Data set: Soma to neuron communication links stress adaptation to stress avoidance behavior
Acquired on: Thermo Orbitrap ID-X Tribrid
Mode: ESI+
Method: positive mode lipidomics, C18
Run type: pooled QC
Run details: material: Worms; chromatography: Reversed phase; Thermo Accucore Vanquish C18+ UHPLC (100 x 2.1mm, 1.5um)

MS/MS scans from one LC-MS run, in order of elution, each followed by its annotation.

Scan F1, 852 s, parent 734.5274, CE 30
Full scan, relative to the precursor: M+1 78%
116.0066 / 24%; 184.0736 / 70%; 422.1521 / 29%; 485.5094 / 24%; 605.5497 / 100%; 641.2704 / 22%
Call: Unknown.

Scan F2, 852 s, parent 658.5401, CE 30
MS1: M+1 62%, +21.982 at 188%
86.0773 / 12%; 89.0597 / 36%; 95.0856 / 23% (C7H11+); 119.0858 / 13% (C9H11+); 123.1170 / 14% (C9H15+); 133.0862 / 42%; 133.1003 / 12% (C10H13+); 203.1799 / 18% (C15H23+); 269.2267 / 22% (C20H29+); 287.2360 / 15% (C20H31O+); 337.2749 / 100% (C24H35N+•); 361.2740 / 19% (C23H37O3+)
Call: Composition C41H72NO5+; not identified further. Confidence 1.00.

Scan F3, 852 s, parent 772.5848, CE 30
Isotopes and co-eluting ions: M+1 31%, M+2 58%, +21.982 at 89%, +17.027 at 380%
81.0702 / 3%; 86.0965 / 3%; 95.0854 / 4% (C7H11+); 110.0720 / 3%; 121.1012 / 3%; 138.8831 / 2%; 170.0578 / 11% (C4H13NO4P+); 184.0733 / 100% (C5H15NO4P+); 185.0774 / 7%; 603.5350 / 41% (C39H71O4+ loss of C4H12NO4P); 604.5390 / 6%
Call: Composition C43H83NO8P+; not identified further. Confidence 0.99.

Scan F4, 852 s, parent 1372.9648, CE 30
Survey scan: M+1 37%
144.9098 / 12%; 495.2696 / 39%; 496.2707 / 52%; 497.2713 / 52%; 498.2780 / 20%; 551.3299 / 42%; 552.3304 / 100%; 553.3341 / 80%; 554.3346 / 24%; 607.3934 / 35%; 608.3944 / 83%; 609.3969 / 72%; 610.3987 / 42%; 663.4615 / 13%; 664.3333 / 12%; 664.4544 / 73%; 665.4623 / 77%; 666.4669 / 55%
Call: Not annotated.

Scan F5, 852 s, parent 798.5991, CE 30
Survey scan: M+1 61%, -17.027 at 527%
86.0964 / 5% (C5H12N+); 97.1014 / 2%; 146.9826 / 3%; 170.0582 / 4% (C4H13NO4P+); 184.0733 / 100% (C5H15NO4P+); 185.0770 / 3%; 441.8123 / 3%; 472.0631 / 2%; 614.5593 / 3%; 615.5450 / 7% (C37H76O4P+ loss of C8H9NO4); 629.5515 / 17% (C44H71NO+•); 739.5435 / 5%
Call: Composition C45H85NO8P+; not identified further. Class: Glycerophospholipids. Confidence 0.97.

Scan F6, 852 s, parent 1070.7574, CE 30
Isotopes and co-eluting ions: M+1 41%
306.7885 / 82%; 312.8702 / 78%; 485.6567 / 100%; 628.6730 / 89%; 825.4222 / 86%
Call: Unknown.

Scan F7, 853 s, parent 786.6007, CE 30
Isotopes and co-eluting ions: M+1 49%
86.0963 / 3%; 124.9995 / 1%; 184.0734 / 100% (C5H15NO4P+); 185.0766 / 1%; 786.5988 / 2% (C44H85NO8P+ precursor)
Call: Composition C44H85NO8P+; not identified further. Class: Glycerophospholipids. Confidence 1.00.

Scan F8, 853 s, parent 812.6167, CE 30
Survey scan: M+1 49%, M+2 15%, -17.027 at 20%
86.0963 / 3%; 124.9994 / 2%; 184.0733 / 100% (C5H15NO4P+); 185.0763 / 1%; 812.6263 / 2%
Call: [M+H]+ of PC 38:3, C46H86NO8P. Confidence 0.96.

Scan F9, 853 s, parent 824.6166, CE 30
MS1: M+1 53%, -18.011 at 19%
124.9991 / 2%; 184.0732 / 100% (C5H15NO4P+); 824.6149 / 2% (C47H87NO8P+ precursor)
Call: C47H87NO8P+; most likely C47H86NO8P as [M+H]+. No structure assigned. Confidence 1.00.

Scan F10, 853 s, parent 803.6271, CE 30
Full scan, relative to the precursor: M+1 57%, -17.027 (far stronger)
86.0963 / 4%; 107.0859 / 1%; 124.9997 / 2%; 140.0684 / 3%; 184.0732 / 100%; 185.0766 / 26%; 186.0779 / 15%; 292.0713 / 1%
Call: Unknown.

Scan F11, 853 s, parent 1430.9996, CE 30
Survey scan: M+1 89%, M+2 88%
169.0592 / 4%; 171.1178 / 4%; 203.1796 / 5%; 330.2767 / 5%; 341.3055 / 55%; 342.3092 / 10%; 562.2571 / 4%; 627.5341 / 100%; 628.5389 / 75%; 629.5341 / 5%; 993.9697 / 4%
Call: Not annotated.

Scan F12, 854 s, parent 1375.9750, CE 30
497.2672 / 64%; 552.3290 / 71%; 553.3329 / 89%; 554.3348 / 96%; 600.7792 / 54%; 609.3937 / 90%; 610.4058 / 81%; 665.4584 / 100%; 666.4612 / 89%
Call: No annotation.

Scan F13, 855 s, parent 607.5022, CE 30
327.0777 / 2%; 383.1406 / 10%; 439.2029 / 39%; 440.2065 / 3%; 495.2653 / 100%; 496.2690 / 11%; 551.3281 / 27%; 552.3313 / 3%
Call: Not annotated.

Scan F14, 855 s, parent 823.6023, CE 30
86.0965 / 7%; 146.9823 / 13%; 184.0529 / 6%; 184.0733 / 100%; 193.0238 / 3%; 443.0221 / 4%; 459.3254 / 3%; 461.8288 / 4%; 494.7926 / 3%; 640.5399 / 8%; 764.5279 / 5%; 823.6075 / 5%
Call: No confident match or formula.

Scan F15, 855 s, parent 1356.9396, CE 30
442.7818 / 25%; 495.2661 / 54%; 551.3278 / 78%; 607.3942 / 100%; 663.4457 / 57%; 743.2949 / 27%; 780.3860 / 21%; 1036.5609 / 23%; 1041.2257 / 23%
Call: Not annotated.

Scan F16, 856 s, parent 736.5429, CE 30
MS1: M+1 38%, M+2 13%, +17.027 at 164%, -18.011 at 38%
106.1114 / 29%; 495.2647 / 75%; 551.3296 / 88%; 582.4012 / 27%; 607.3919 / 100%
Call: No annotation.

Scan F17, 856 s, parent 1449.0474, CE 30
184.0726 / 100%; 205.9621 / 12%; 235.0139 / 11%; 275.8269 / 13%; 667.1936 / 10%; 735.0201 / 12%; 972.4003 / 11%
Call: Unassigned.

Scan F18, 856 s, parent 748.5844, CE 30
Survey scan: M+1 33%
86.0963 / 6% (C5H12N+); 87.0913 / 1%; 88.1118 / 1%; 124.9997 / 1%; 184.0732 / 100% (C5H15NO4P+); 185.0755 / 1%; 748.5765 / 2% (C41H83NO8P+ precursor)
Call: Fragments are those of a phosphatidylcholine. Mass fits PC 33:0, C41H82NO8P, as [M+H]+. Sum composition; the individual chains are not resolved.
